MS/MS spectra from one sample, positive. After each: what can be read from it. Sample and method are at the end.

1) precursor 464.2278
83.0496 999 C5H7O+
86.0969 554 C5H12N+
111.0442 532 C6H7O2+
163.0752 96 C10H11O2+
181.0851 101 C10H13O3+
205.0857 581 C12H13O3+
290.1745 804 C17H24NO3+ (C7H10O5 lost)
308.1852 426 C17H26NO4+ (C7H8O4 lost)
336.1800 110 C18H26NO5+ (C6H8O3 lost)
418.2218 150 C23H32NO6+ (CH2O2 lost)
Identity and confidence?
Composition C24H34NO8+; not identified further. Elutes at 339 s.

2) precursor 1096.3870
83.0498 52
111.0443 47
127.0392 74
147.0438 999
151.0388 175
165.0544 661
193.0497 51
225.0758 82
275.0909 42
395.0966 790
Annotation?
Not annotated. Elutes at 365 s.

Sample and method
Organism or sample type: Osmanthus fragrans
Instrument: Orbitrap Fusion
Sample metadata: setting: botanical garden, adult live plants; material: flower
Study: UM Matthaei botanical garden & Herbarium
Tags: Plant peptides
Repository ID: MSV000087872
